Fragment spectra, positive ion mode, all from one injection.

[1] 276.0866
• 151.039 — 1.000 <C8H7O3+ (loss of C6H7NO2)>
• 108.045 — 0.582 <C6H6NO+ (loss of C8H8O4)>
• 276.088 — 0.431 <C14H14NO5+ (precursor)>
• 231.114 — 0.358
• 203.118 — 0.330
• 86.097 — 0.318
• 258.077 — 0.208 <C14H12NO4+ (loss of H2O)>
• 126.055 — 0.190 <C6H8NO2+ (loss of C8H6O3)>
• 230.082 — 0.188 <C13H12NO3+ (loss of CH2O2)>
• 147.092 — 0.176
• 160.076 — 0.141 <C10H10NO+ (loss of C4H4O4)>
• 216.102 — 0.134
• 70.066 — 0.133 <C4H8N+>
• 84.045 — 0.133 <C4H6NO+ (loss of C10H8O4)>
ID: The ion is C14H14NO5+. Retention time: 8.5 min.

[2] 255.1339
• 177.103 — 1.000 <C10H13N2O+ (loss of C2H6O3)>
• 237.124 — 0.724 <C12H17N2O3+ (loss of H2O)>
• 195.113 — 0.628 <C10H15N2O2+ (loss of C2H4O2)>
• 86.097 — 0.427 <C5H12N+ (loss of C7H7NO4)>
• 255.136 — 0.359 <C12H19N2O4+ (precursor)>
• 72.082 — 0.165 <C4H10N+ (loss of C8H9NO4)>
• 138.092 — 0.165 <C8H12NO+ (loss of C4H7NO3)>
• 135.092 — 0.158 <C8H11N2+ (loss of C4H8O4)>
• 213.124 — 0.130 <C10H17N2O3+ (loss of C2H2O)>
• 165.103 — 0.130 <C9H13N2O+ (loss of C3H6O3)>
• 211.019 — 0.119
• 149.108 — 0.115 <C9H13N2+ (loss of C3H6O4)>
• 142.050 — 0.115 <C6H8NO3+ (loss of C6H11NO)>
• 196.061 — 0.114 <C9H10NO4+ (loss of C3H9N)>
ID: The ion is C12H19N2O4+. Retention time: 8.4 min.

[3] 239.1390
• 195.113 — 1.000 <C10H15N2O2+ (loss of C2H4O)>
• 239.141 — 0.983 <C12H19N2O3+ (precursor)>
• 221.045 — 0.634
• 177.103 — 0.475 <C10H13N2O+ (loss of C2H6O2)>
• 193.050 — 0.217
• 179.119 — 0.185 <C10H15N2O+ (loss of C2H4O2)>
• 126.055 — 0.149 <C6H8NO2+ (loss of C6H11NO)>
• 161.108 — 0.110 <C10H13N2+ (loss of C2H6O3)>
• 147.044 — 0.102 <C9H7O2+ (loss of C3H12N2O)>
• 135.092 — 0.095 <C8H11N2+ (loss of C4H8O3)>
• 113.024 — 0.081 <C5H5O3+ (loss of C7H14N2)>
• 167.070 — 0.079 <C9H11O3+ (loss of C3H8N2)>
• 149.108 — 0.076 <C9H13N2+ (loss of C3H6O3)>
• 175.040 — 0.075
ID: The ion is C12H19N2O3+. Retention time: 8.4 min.

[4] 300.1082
• 73.029 — 1.000 <C3H5O2+>
• 150.055 — 0.912 <C8H8NO2+ (loss of C5H10O5)>
• 168.066 — 0.847 <C8H10NO3+ (loss of C5H8O4)>
• 282.111 — 0.545
• 177.079 — 0.412 <C10H11NO2+•>
• 57.034 — 0.396 <C3H5O+>
• 81.034 — 0.352 <C5H5O+>
• 86.097 — 0.229 <C5H12N+>
• 116.071 — 0.149 <C5H10NO2+ (loss of C8H8O5)>
• 70.066 — 0.147 <C4H8N+>
• 144.103 — 0.140 <C7H14NO2+ (loss of C6H4O5)>
• 255.113 — 0.138
• 146.061 — 0.133 <C9H8NO+ (loss of C4H10O6)>
• 115.039 — 0.117 <C5H7O3+ (loss of C8H11NO4)>
ID: Likely formula C13H17NO7 ([M+H]+, ion C13H18NO7+). Retention time: 8.2 min.

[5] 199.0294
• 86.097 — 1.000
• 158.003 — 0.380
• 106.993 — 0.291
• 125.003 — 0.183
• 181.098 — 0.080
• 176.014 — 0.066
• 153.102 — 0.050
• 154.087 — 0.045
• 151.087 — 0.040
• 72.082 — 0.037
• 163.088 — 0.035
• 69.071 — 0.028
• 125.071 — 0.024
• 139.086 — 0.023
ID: No annotation. Retention time: 8.5 min.

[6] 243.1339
• 141.066 — 1.000 <C6H9N2O2+ (loss of C5H10O2)>
• 144.102 — 0.678 <C7H14NO2+ (loss of C4H5NO2)>
• 169.134 — 0.552 <C9H17N2O+ (loss of C2H2O3)>
• 197.129 — 0.428 <C10H17N2O2+ (loss of CH2O2)>
• 203.050 — 0.410
• 86.097 — 0.401 <C5H12N+ (loss of C6H7NO4)>
• 113.072 — 0.366 <C5H9N2O+ (loss of C6H10O3)>
• 161.003 — 0.214
• 221.061 — 0.169
• 198.092 — 0.139
• 70.066 — 0.125 <C4H8N+ (loss of C7H11NO4)>
• 102.056 — 0.110 <C4H8NO2+ (loss of C7H11NO2)>
• 185.040 — 0.110
• 130.008 — 0.105
ID: The ion is C11H19N2O4+. Retention time: 8.2 min.

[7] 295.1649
• 295.166 — 1.000 <C15H23N2O4+ (precursor)>
• 154.087 — 0.226 <C8H12NO2+ (loss of C7H11NO2)>
• 166.087 — 0.184 <C9H12NO2+ (loss of C6H11NO2)>
• 172.061 — 0.170 <C7H10NO4+ (loss of C8H13N)>
• 86.097 — 0.083 <C5H12N+>
• 70.066 — 0.060 <C4H8N+>
• 249.125 — 0.058 <C13H17N2O3+ (loss of C2H6O)>
• 277.119 — 0.057
• 130.051 — 0.054 <C5H8NO3+ (loss of C10H15NO)>
• 96.082 — 0.054 <C6H10N+ (loss of C9H13NO4)>
• 160.100 — 0.045 <C10H12N2+•>
• 148.076 — 0.043 <C9H10NO+ (loss of C6H13NO3)>
• 120.081 — 0.042 <C8H10N+ (loss of C7H13NO4)>
• 267.170 — 0.040
ID: The ion is C15H23N2O4+. Class: Carboxylic acids and derivatives. Retention time: 8.3 min.

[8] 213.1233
• 213.124 — 1.000 <C10H17N2O3+ (precursor)>
• 177.103 — 0.447 <C10H13N2O+ (loss of 2 H2O)>
• 195.113 — 0.371 <C10H15N2O2+ (loss of H2O)>
• 135.092 — 0.239 <C8H11N2+ (loss of C2H6O3)>
• 70.066 — 0.128 <C4H8N+ (loss of C6H9NO3)>
• 149.108 — 0.078 <C9H13N2+ (loss of CH2O2 + H2O)>
• 86.097 — 0.041 <C5H12N+ (loss of C5H5NO3)>
• 167.071 — 0.041 <C9H11O3+ (loss of CH6N2)>
• 165.103 — 0.033 <C9H13N2O+ (loss of CH4O2)>
• 116.071 — 0.032 <C5H10NO2+ (loss of C5H7NO)>
• 151.087 — 0.030 <C8H11N2O+ (loss of C2H6O2)>
• 123.092 — 0.018 <C7H11N2+ (loss of C3H6O3)>
• 147.092 — 0.018 <C9H11N2+ (loss of CH6O3)>
• 61.029 — 0.018 <C2H5O2+ (loss of C8H12N2O)>
ID: The ion is C10H17N2O3+. Possibly formed in the source. Retention time: 8.5 min.

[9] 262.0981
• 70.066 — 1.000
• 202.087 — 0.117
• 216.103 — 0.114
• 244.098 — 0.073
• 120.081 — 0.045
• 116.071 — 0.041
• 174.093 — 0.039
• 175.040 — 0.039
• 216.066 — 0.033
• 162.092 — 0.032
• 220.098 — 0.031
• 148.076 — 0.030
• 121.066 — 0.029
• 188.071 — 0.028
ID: No confident match or formula. Retention time: 8.3 min.

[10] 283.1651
• 195.113 — 1.000 <C10H15N2O2+ (loss of C4H8O2)>
• 177.103 — 0.359 <C10H13N2O+ (loss of C4H10O3)>
• 265.156 — 0.252 <C14H21N2O3+ (loss of H2O)>
• 283.166 — 0.206 <C14H23N2O4+ (precursor)>
• 205.134 — 0.067 <C12H17N2O+ (loss of C2H6O3)>
• 135.092 — 0.067 <C8H11N2+ (loss of C6H12O4)>
• 149.108 — 0.051 <C9H13N2+ (loss of C5H10O4)>
• 223.145 — 0.046 <C12H19N2O2+ (loss of C2H4O2)>
• 196.117 — 0.032
• 121.029 — 0.031
• 151.087 — 0.028
• 144.102 — 0.022
• 237.125 — 0.022
• 237.160 — 0.021
ID: Likely formula C14H22N2O4 ([M+H]+, ion C14H23N2O4+). Retention time: 8.2 min.

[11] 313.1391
• 152.108 — 1.000 <C9H14NO+ (loss of C5H7NO5)>
• 175.087 — 0.711 <C10H11N2O+ (loss of C4H10O5)>
• 151.039 — 0.641 <C8H7O3+ (loss of C6H14N2O3)>
• 193.098 — 0.627 <C10H13N2O2+ (loss of C4H8O4)>
• 180.066 — 0.588 <C9H10NO3+ (loss of C5H11NO3)>
• 86.097 — 0.585 <C5H12N+>
• 253.119 — 0.414 <C12H17N2O4+ (loss of C2H4O2)>
• 268.120 — 0.406
• 147.092 — 0.383 <C9H11N2+ (loss of C5H10O6)>
• 290.138 — 0.370
• 295.131 — 0.322 <C14H19N2O5+ (loss of H2O)>
• 70.066 — 0.295 <C4H8N+>
• 151.087 — 0.257 <C8H11N2O+ (loss of C6H10O5)>
• 81.034 — 0.203 <C5H5O+>
ID: Ion formula probably C14H21N2O6+. Retention time: 8.4 min.

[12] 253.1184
• 128.107 — 1.000 <C7H14NO+ (loss of C5H3NO3)>
• 165.103 — 0.559 <C9H13N2O+ (loss of C3H4O3)>
• 253.120 — 0.330 <C12H17N2O4+ (precursor)>
• 70.066 — 0.137 <C4H8N+ (loss of C8H9NO4)>
• 225.160 — 0.114
• 226.108 — 0.105 <C11H16NO4+ (loss of HCN)>
• 147.092 — 0.096 <C9H11N2+ (loss of C3H6O4)>
• 235.109 — 0.086 <C12H15N2O3+ (loss of H2O)>
• 209.129 — 0.077 <C11H17N2O2+ (loss of CO2)>
• 230.071 — 0.072
• 149.108 — 0.070 <C9H13N2+ (loss of C3H4O4)>
• 140.071 — 0.065 <C7H10NO2+ (loss of C5H7NO2)>
• 207.114 — 0.065 <C11H15N2O2+ (loss of CH2O2)>
• 152.108 — 0.063 <C9H14NO+ (loss of C3H3NO3)>
ID: Likely formula C12H16N2O4 ([M+H]+, ion C12H17N2O4+). Retention time: 8.2 min.

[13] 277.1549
• 120.081 — 1.000 <C8H10N+ (loss of C7H11NO3)>
• 203.118 — 0.475 <C12H15N2O+ (loss of C3H6O2)>
• 166.087 — 0.462 <C9H12NO2+ (loss of C6H9NO)>
• 231.114 — 0.398 <C13H15N2O2+ (loss of C2H6O)>
• 102.056 — 0.361 <C4H8NO2+ (loss of C11H13NO)>
• 132.081 — 0.306 <C9H10N+ (loss of C6H11NO3)>
• 175.124 — 0.268 <C11H15N2+ (loss of C4H6O3)>
• 84.045 — 0.244 <C4H6NO+ (loss of C11H15NO2)>
• 277.157 — 0.188 <C15H21N2O3+ (precursor)>
• 111.092 — 0.134 <C6H11N2+ (loss of C9H10O3)>
• 146.097 — 0.103 <C10H12N+ (loss of C5H9NO3)>
• 259.109 — 0.066
• 153.103 — 0.062 <C8H13N2O+ (loss of C7H8O2)>
• 136.076 — 0.058 <C8H10NO+ (loss of C7H11NO2)>
ID: Ion formula probably C15H21N2O3+. Class: Carboxylic acids and derivatives. Retention time: 8.3 min.

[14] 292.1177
• 163.076 — 1.000 <C10H11O2+ (loss of C5H7NO3)>
• 256.097 — 0.406 <C15H14NO3+ (loss of 2 H2O)>
• 214.087 — 0.260 <C13H12NO2+ (loss of C2H6O3)>
• 186.056 — 0.137 <C11H8NO2+ (loss of C4H10O3)>
• 186.092 — 0.132 <C12H12NO+ (loss of C3H6O4)>
• 94.029 — 0.118 <C5H4NO+ (loss of C10H14O4)>
• 292.119 — 0.113 <C15H18NO5+ (precursor)>
• 228.102 — 0.045
• 164.080 — 0.042
• 135.081 — 0.038
• 176.071 — 0.037
• 246.113 — 0.036
• 257.101 — 0.035
• 274.108 — 0.032
ID: The ion is C15H18NO5+. Retention time: 8.2 min.

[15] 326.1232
• 272.093 — 1.000 <C15H14NO4+ (loss of 3 H2O)>
• 86.097 — 0.570 <C5H12N+>
• 72.082 — 0.412 <C4H10N+>
• 260.092 — 0.323 <C14H14NO4+ (loss of CH6O3)>
• 164.071 — 0.317 <C9H10NO2+ (loss of C6H10O5)>
• 70.066 — 0.279 <C4H8N+>
• 177.055 — 0.231 <C10H9O3+ (loss of C5H11NO4)>
• 229.156 — 0.188
• 152.107 — 0.165 <C9H14NO+ (loss of C6H6O6)>
• 281.155 — 0.133
• 116.071 — 0.131 <C5H10NO2+>
• 81.034 — 0.118 <C5H5O+>
• 303.114 — 0.115
• 167.082 — 0.109
ID: Ion formula probably C15H20NO7+. Retention time: 8.5 min.

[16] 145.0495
• 99.045 — 1.000 <C5H7O2+ (loss of CH2O2)>
• 121.967 — 0.733
• 127.040 — 0.306 <C6H7O3+ (loss of H2O)>
• 71.050 — 0.246 <C4H7O+ (loss of C2H2O3)>
• 145.050 — 0.178 <C6H9O4+ (precursor)>
• 103.956 — 0.104
• 81.034 — 0.074 <C5H5O+ (loss of CH2O2 + H2O)>
• 62.930 — 0.067
• 85.029 — 0.052 <C4H5O2+ (loss of C2H4O2)>
• 53.039 — 0.037
• 57.034 — 0.036
• 131.963 — 0.034
• 122.020 — 0.030
• 101.024 — 0.028
ID: The ion is C6H9O4+. Retention time: 8.3 min.

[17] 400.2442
• 128.071 — 1.000 <C6H10NO2+>
• 241.156 — 0.215 <C12H21N2O3+ (loss of C7H13NO3)>
• 229.156 — 0.145 <C11H21N2O3+ (loss of C8H13NO3)>
• 70.066 — 0.100 <C4H8N+>
• 144.102 — 0.097 <C7H14NO2+>
• 86.097 — 0.094 <C5H12N+>
• 72.082 — 0.080 <C4H10N+>
• 116.071 — 0.029
• 132.102 — 0.027
• 269.151 — 0.023
• 120.081 — 0.022
• 140.071 — 0.020
ID: Likely formula C19H33N3O6 ([M+H]+, ion C19H34N3O6+). Retention time: 8.3 min.

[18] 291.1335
• 204.066 — 1.000 <C11H10NO3+ (loss of C4H9NO)>
• 231.115 — 0.901 <C13H15N2O2+ (loss of C2H4O2)>
• 248.129 — 0.879 <C14H18NO3+ (loss of HNCO)>
• 246.113 — 0.700 <C14H16NO3+ (loss of CH3NO)>
• 239.124 — 0.661
• 186.056 — 0.572 <C11H8NO2+ (loss of C4H11NO2)>
• 274.108 — 0.542
• 213.103 — 0.510 <C13H13N2O+ (loss of C2H6O3)>
• 263.140 — 0.507 <C14H19N2O3+ (loss of CO)>
• 256.097 — 0.493 <C15H14NO3+ (loss of H2O + NH3)>
• 273.124 — 0.485 <C15H17N2O3+ (loss of H2O)>
• 135.081 — 0.481 <C9H11O+ (loss of C6H8N2O3)>
• 163.076 — 0.475 <C10H11O2+ (loss of C5H8N2O2)>
• 201.104 — 0.458 <C12H13N2O+ (loss of C3H6O3)>
ID: The ion is C15H19N2O4+. Retention time: 8.4 min.

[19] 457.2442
• 213.124 — 1.000 <C10H17N2O3+>
• 70.066 — 0.806 <C4H8N+>
• 86.097 — 0.745 <C5H12N+>
• 116.071 — 0.387 <C5H10NO2+>
• 201.124 — 0.287 <C9H17N2O3+>
• 314.188 — 0.277 <C18H24N3O2+ (loss of C6H9NO3)>
• 229.119 — 0.237 <C10H17N2O4+>
• 72.082 — 0.178 <C4H10N+>
• 217.136 — 0.157
• 439.197 — 0.132
• 231.056 — 0.131
• 151.087 — 0.122 <C8H11N2O+>
• 229.155 — 0.113 <C11H21N2O3+>
• 120.081 — 0.103 <C8H10N+>
ID: Likely formula C24H32N4O5 ([M+H]+, ion C24H33N4O5+). Class: Polypeptides. Retention time: 8.4 min.
Candidates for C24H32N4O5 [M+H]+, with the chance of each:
  O=C(NC(Cc1ccccc1)C(=O)N1CCCC1C(=O)N1CCCC1C(=O)O)C1CCCN1 (in silico), p=0.11
  NC(Cc1ccccc1)C(=O)N1CCCC1C(=O)N1CCCC1C(=O)N1CCCC1C(=O)O (in silico), p=0.06
  something else, p=0.83

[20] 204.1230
• 86.097 — 1.000 <C5H12N+ (loss of C4H6O4)>
• 158.118 — 0.864 <C8H16NO2+ (loss of CH2O2)>
• 132.102 — 0.141 <C6H14NO2+ (loss of C3H4O2)>
• 160.052 — 0.059
• 102.056 — 0.039
• 90.056 — 0.026
ID: The ion is C9H18NO4+. Retention time: 8.4 min.

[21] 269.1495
• 167.082 — 1.000 <C8H11N2O2+ (loss of C5H10O2)>
• 195.150 — 0.760 <C11H19N2O+ (loss of C2H2O3)>
• 269.151 — 0.583 <C13H21N2O4+ (precursor)>
• 223.145 — 0.458 <C12H19N2O2+ (loss of CH2O2)>
• 139.087 — 0.418 <C7H11N2O+ (loss of C6H10O3)>
• 144.102 — 0.272 <C7H14NO2+ (loss of C6H7NO2)>
• 70.066 — 0.243 <C4H8N+ (loss of C9H13NO4)>
• 251.140 — 0.141 <C13H19N2O3+ (loss of H2O)>
• 86.097 — 0.110 <C5H12N+ (loss of C8H9NO4)>
• 97.065 — 0.096 <C6H9O+ (loss of C7H12N2O3)>
• 152.107 — 0.088 <C9H14NO+ (loss of C4H7NO3)>
• 191.118 — 0.087 <C11H15N2O+ (loss of C2H6O3)>
• 166.123 — 0.087 <C10H16NO+ (loss of C3H5NO3)>
• 163.123 — 0.070 <C10H15N2+ (loss of C3H6O4)>
ID: Likely formula C13H20N2O4 ([M+H]+, ion C13H21N2O4+). Retention time: 8.5 min.

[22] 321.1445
• 303.135 — 1.000 <C16H19N2O4+ (loss of H2O)>
• 321.145 — 0.716 <C16H21N2O5+ (precursor)>
• 109.029 — 0.219 <C6H5O2+>
• 257.129 — 0.167 <C15H17N2O2+ (loss of CH2O2 + H2O)>
• 304.114 — 0.161
• 70.066 — 0.104 <C4H8N+>
• 195.113 — 0.086 <C10H15N2O2+ (loss of C6H6O3)>
• 183.113 — 0.078 <C9H15N2O2+ (loss of C7H6O3)>
• 192.102 — 0.069 <C11H14NO2+ (loss of C5H7NO3)>
• 177.103 — 0.062 <C10H13N2O+ (loss of C6H8O4)>
• 275.140 — 0.061 <C15H19N2O3+ (loss of CH2O2)>
• 257.094 — 0.052 <C14H13N2O3+ (loss of C2H8O2)>
• 244.097 — 0.051 <C14H14NO3+ (loss of C2H7NO2)>
• 84.045 — 0.051 <C4H6NO+>
ID: The ion is C16H21N2O5+. Retention time: 8.2 min.

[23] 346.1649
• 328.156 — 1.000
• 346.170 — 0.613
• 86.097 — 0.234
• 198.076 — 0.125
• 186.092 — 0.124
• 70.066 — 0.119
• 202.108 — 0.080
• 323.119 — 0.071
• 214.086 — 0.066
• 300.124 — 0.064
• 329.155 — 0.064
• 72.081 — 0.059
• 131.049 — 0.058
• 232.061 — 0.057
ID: No confident match or formula. Retention time: 8.4 min.

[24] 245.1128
• 70.066 — 1.000 <C4H8N+ (loss of C6H9NO5)>
• 86.097 — 0.250 <C5H12N+ (loss of C5H5NO5)>
• 120.081 — 0.084 <C8H10N+ (loss of C2H7NO5)>
• 245.110 — 0.069
• 228.066 — 0.051
• 148.061 — 0.030
• 108.045 — 0.024
• 71.069 — 0.024
• 200.128 — 0.022
ID: Likely formula C10H16N2O5 ([M+H]+, ion C10H17N2O5+). Class: Carboxylic acids and derivatives. Retention time: 8.3 min.
Candidates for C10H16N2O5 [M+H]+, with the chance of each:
  Prolylglutamic acid, O=C(O)CCC(NC(=O)C1CCCN1)C(=O)O, p=0.22
  something else, p=0.78

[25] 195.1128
• 195.113 — 1.000 <C10H15N2O2+ (precursor)>
• 178.087 — 0.253 <C10H12NO2+ (loss of NH3)>
• 177.103 — 0.165 <C10H13N2O+ (loss of H2O)>
• 136.076 — 0.129 <C8H10NO+ (loss of C2H5NO)>
• 150.092 — 0.087 <C9H12NO+ (loss of CH3NO)>
• 108.045 — 0.084 <C6H6NO+ (loss of C4H9NO)>
• 70.066 — 0.076 <C4H8N+ (loss of C6H7NO2)>
• 149.108 — 0.049 <C9H13N2+ (loss of CH2O2)>
• 135.092 — 0.047 <C8H11N2+ (loss of C2H4O2)>
• 160.076 — 0.034 <C10H10NO+ (loss of H2O + NH3)>
• 80.050 — 0.020 <C5H6N+ (loss of C5H9NO2)>
• 109.053 — 0.019
• 147.092 — 0.018 <C9H11N2+ (loss of CH4O2)>
• 98.061 — 0.016 <C5H8NO+ (loss of C5H7NO)>
ID: The ion is C10H15N2O2+. Retention time: 8.3 min.

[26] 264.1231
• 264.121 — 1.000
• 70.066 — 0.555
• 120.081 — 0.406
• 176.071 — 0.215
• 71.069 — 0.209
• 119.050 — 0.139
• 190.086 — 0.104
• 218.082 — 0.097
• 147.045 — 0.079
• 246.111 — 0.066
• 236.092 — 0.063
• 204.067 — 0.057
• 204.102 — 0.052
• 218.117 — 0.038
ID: No confident match or formula. Retention time: 8.4 min.

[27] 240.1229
• 240.124 — 1.000 <C12H18NO4+ (precursor)>
• 105.071 — 0.280 <C8H9+ (loss of C4H9NO4)>
• 126.055 — 0.119 <C6H8NO2+ (loss of C6H10O2)>
• 194.118 — 0.096 <C11H16NO2+ (loss of CH2O2)>
• 142.123 — 0.038 <C8H16NO+ (loss of C4H2O3)>
• 222.048 — 0.034
• 84.045 — 0.027 <C4H6NO+ (loss of C8H12O3)>
• 86.097 — 0.026 <C5H12N+ (loss of C7H6O4)>
• 223.072 — 0.024
• 222.113 — 0.024 <C12H16NO3+ (loss of H2O)>
• 177.068 — 0.023
• 196.117 — 0.022
• 100.076 — 0.021 <C5H10NO+ (loss of C7H8O3)>
• 213.161 — 0.020
ID: The ion is C12H18NO4+. Retention time: 8.5 min.

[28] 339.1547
• 112.040 — 1.000 <C5H6NO2+>
• 126.056 — 0.720 <C6H8NO2+>
• 86.097 — 0.611 <C5H12N+>
• 132.102 — 0.446 <C6H14NO2+>
• 130.087 — 0.361 <C6H12NO2+>
• 317.130 — 0.211
• 182.155 — 0.173 <C11H20NO+ (loss of C5H3NO5)>
• 279.066 — 0.154
• 177.055 — 0.136 <C10H9O3+ (loss of C6H14N2O3)>
• 69.071 — 0.128 <C5H9+>
• 299.119 — 0.126
• 251.071 — 0.118
• 70.066 — 0.111 <C4H8N+>
• 293.082 — 0.102
ID: Ion formula probably C16H23N2O6+. Retention time: 8.4 min.
Candidates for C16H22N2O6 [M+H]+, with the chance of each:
  Aziridyl benzoquinone, COCCOC1=C(N2CC2)C(=O)C(OCCOC)=C(N2CC2)C1=O, p=0.46
  something else, p=0.54

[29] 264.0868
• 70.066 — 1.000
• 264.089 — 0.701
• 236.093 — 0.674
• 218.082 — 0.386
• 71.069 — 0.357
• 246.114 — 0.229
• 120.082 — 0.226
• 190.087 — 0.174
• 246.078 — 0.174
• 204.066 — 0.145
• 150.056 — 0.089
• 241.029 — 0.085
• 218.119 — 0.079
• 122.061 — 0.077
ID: Unknown. Retention time: 8.2 min.

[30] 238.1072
• 120.081 — 1.000 <C8H10N+ (loss of C4H6O4)>
• 192.102 — 0.434 <C11H14NO2+ (loss of CH2O2)>
• 166.087 — 0.135 <C9H12NO2+ (loss of C3H4O2)>
• 238.109 — 0.092 <C12H16NO4+ (precursor)>
• 192.070 — 0.050
• 124.076 — 0.048 <C7H10NO+ (loss of C5H6O3)>
• 221.045 — 0.048
• 196.097 — 0.034
• 197.129 — 0.030
• 220.061 — 0.030
• 195.113 — 0.025
• 121.085 — 0.022
• 220.097 — 0.022
ID: The ion is C12H16NO4+. Class: Carboxylic acids and derivatives. Retention time: 8.5 min.

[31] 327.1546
• 168.066 — 1.000 <C8H10NO3+ (loss of C7H13NO3)>
• 327.155 — 0.986 <C15H23N2O6+ (precursor)>
• 281.151 — 0.808 <C14H21N2O4+ (loss of CH2O2)>
• 152.108 — 0.742 <C9H14NO+ (loss of C6H9NO5)>
• 177.103 — 0.500 <C10H13N2O+ (loss of C5H10O5)>
• 86.097 — 0.360 <C5H12N+>
• 159.092 — 0.314 <C10H11N2+ (loss of C5H12O6)>
• 237.124 — 0.181 <C12H17N2O3+ (loss of C3H6O3)>
• 70.066 — 0.163 <C4H8N+>
• 196.061 — 0.162 <C9H10NO4+ (loss of C6H13NO2)>
• 253.156 — 0.161 <C13H21N2O3+ (loss of C2H2O3)>
• 195.114 — 0.148 <C10H15N2O2+ (loss of C5H8O4)>
• 267.135 — 0.139 <C13H19N2O4+ (loss of C2H4O2)>
• 309.150 — 0.096
ID: Likely formula C15H22N2O6 ([M+H]+, ion C15H23N2O6+). Retention time: 8.3 min.

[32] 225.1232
• 165.103 — 1.000 <C9H13N2O+ (loss of C2H4O2)>
• 207.066 — 0.662
• 147.092 — 0.394 <C9H11N2+ (loss of C2H6O3)>
• 225.125 — 0.281 <C11H17N2O3+ (precursor)>
• 207.113 — 0.076 <C11H15N2O2+ (loss of H2O)>
• 179.071 — 0.074 <C10H11O3+ (loss of CH6N2)>
• 135.092 — 0.053 <C8H11N2+ (loss of C3H6O3)>
• 151.039 — 0.050 <C8H7O3+ (loss of C3H10N2)>
• 180.102 — 0.048 <C10H14NO2+ (loss of CH3NO)>
• 208.097 — 0.046 <C11H14NO3+ (loss of NH3)>
• 183.113 — 0.041 <C9H15N2O2+ (loss of C2H2O)>
• 112.040 — 0.039
• 70.066 — 0.038
• 208.069 — 0.035
ID: The ion is C11H17N2O3+. Retention time: 8.4 min.

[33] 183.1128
• 183.113 — 1.000 <C9H15N2O2+ (precursor)>
• 165.103 — 0.668 <C9H13N2O+ (loss of H2O)>
• 135.092 — 0.107 <C8H11N2+ (loss of CH4O2)>
• 138.128 — 0.100
• 123.092 — 0.090 <C7H11N2+ (loss of C2H4O2)>
• 155.155 — 0.043
• 70.066 — 0.029 <C4H8N+ (loss of C5H7NO2)>
• 139.087 — 0.029 <C7H11N2O+ (loss of C2H4O)>
• 127.087 — 0.015
• 113.964 — 0.014
ID: The ion is C9H15N2O2+. Retention time: 8.4 min.

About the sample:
Source given for the study: cereal vinegar sediment (food)
Mass spectrometer: Q Exactive HF-X
Run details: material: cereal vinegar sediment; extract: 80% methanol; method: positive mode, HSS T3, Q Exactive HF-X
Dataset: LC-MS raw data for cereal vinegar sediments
